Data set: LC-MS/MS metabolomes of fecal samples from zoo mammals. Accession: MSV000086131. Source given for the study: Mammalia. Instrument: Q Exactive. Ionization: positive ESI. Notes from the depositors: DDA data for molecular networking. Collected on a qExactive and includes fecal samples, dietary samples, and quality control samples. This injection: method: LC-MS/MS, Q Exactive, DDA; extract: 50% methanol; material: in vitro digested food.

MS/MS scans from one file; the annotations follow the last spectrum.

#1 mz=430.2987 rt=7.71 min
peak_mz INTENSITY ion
166.0534 100 C5H12NO3S+
366.3002 99 C22H40NO3+ loss of CH4OS
311.2942 38 C20H39O2+
74.0237 36 C2H4NO2+
56.0498 35 C3H6N+
75.0264 26 C3H7S+
149.0270 19 C5H9O3S+
120.0807 14 C8H10N+
166.0853 10 C9H12NO2+
102.0550 8 C4H8NO2+
320.2932 7
367.3030 6
#2 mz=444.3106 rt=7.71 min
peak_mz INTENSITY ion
136.0758 100 C8H10NO+
182.0813 84 C9H12NO3+
165.0547 69 C9H9O3+
95.0854 8 C7H11+
81.0698 6 C6H9+
109.1012 4 C8H13+
132.8349 4
293.7635 4
63.0053 3
#3 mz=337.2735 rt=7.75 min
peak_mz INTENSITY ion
81.0701 100 C6H9+
95.0856 92 C7H11+
69.0700 62 C5H9+
67.0545 61 C5H7+
83.0856 49 C6H11+
109.1013 46 C8H13+
337.2773 31 C21H37O3+ precursor
55.0547 30 C4H7+
76.0395 30
93.0700 27 C7H9+
97.1012 24 C7H13+
57.0338 23 C3H5O+
107.0855 22 C8H11+
123.1171 22 C9H15+
133.1013 21 C10H13+
121.1011 20 C9H13+
119.0856 17 C9H11+
79.0542 17 C6H7+
147.1167 14 C11H15+
57.0702 8 C4H9+
91.0543 8 C7H7+
263.2372 8 C18H31O+ loss of C3H6O2
135.1169 7 C10H15+
161.1321 7 C12H17+
175.1493 7
137.1328 7 C10H17+
111.0809 6 C7H11O+
97.0648 5 C6H9O+
105.0698 5 C8H9+
245.2266 5 C18H29+ loss of C3H8O3
209.1319 5
111.1170 4 C8H15+
157.0771 4
139.1108 4
149.1322 4
99.0801 4
#4 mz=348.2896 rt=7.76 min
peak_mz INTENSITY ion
62.0603 100 C2H8NO+
88.1122 21 C5H14N+
287.2371 18 C20H31O+ loss of C2H7NO
95.0855 14 C7H11+
81.0700 13 C6H9+
269.2265 12 C20H29+ loss of C2H9NO2
203.1795 12 C15H23+
121.1013 12 C9H13+
93.0699 10 C7H9+
245.2260 10 C18H29+
133.1008 10 C10H13+
119.0858 9 C9H11+
67.0544 9 C5H7+
147.1168 8 C11H15+
105.0698 8 C8H9+
135.1168 8 C10H15+
131.0854 7 C10H11+
79.0544 7 C6H7+
161.1323 6 C12H17+
107.0857 5 C8H11+
348.2908 5 C22H38NO2+ precursor
69.0700 5 C5H9+
130.0859 5 C6H12NO2+
57.0702 5 C4H9+
157.1010 3
83.0856 3
109.1012 3
175.1486 3
71.0856 3
171.1168 3
72.0808 3
189.1634 3
91.0543 3
185.1332 3
145.1012 3
177.1635 3
#5 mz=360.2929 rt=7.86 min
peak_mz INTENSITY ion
296.2947 100 C19H38NO+ loss of CH4OS
105.0369 26 C4H9OS+
122.0634 26 C4H12NOS+
297.2987 5
#6 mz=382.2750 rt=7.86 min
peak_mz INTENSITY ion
382.2747 100 C20H41NNaO2S+ precursor
318.2763 46 C19H37NNaO+ loss of CH4OS
341.2065 16
100.0759 7 C5H10NO+
367.2510 2
192.1355 2 C10H19NNaO+
319.2789 2
95.0340 1
136.0735 1
101.0791 1
342.2120 1
116.1281 1
80.9976 1
#7 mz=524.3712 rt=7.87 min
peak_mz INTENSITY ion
184.0734 100 C5H15NO4P+
104.1070 79 C5H14NO+
86.0965 12 C5H12N+
506.3594 3
185.0767 3
60.0810 3
#8 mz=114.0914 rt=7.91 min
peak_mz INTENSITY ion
74.0965 100
114.0914 60 C6H12NO+ precursor
72.0809 39 C4H10N+ loss of C2H2O
71.0292 38
70.0652 21 C4H8N+ loss of C2H4O
96.0807 13 C6H10N+ loss of H2O
80.0345 12
86.0600 10 C4H8NO+ loss of C2H4
58.0655 7 C3H8N+ loss of C3H4O
94.0451 6
68.0497 4
86.0963 4
74.0600 4
69.0336 4

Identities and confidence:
1 (430.2987): Likely formula C23H43NO4S ([M+H]+, ion C23H44NO4S+). Likely class: Carboxylic acids and derivatives. Estimated probability 0.97.
2 (444.3106): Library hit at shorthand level: FA 18:2 amide of tyrosine | C27H41NO4 | [M+H]+. Compound class: N-acyl amide.
3 (337.2735): Lipid MG 18:2 (C21H38O4, [M+H-H2O]+); chains and positions are not fixed. Estimated probability 0.91.
4 (348.2896): N-acylethanolamine; NAE 20:4; C22H37NO2; [M+H]+.
5 (360.2929): Likely formula C20H41NO2S ([M+H]+, ion C20H42NO2S+). Estimated probability 0.97.
Ranked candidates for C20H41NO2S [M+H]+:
- 0.15 CCCCCCCCCCCCCCCC(=O)NCCCS(C)=O (in silico)
- 0.85 other
6 (382.2750): Likely formula C20H41NO2S ([M+Na]+, ion C20H41NNaO2S+). This ion alone may not settle the call. Estimated probability 0.91.
7 (524.3712): Fragments are those of a lysophosphatidylcholine. Mass fits LPC 18:0, C26H54NO7P, as [M+H]+. Branching and the place of the chain on the backbone are not determined.
8 (114.0914): The ion is C6H12NO+. Estimated probability 0.98.
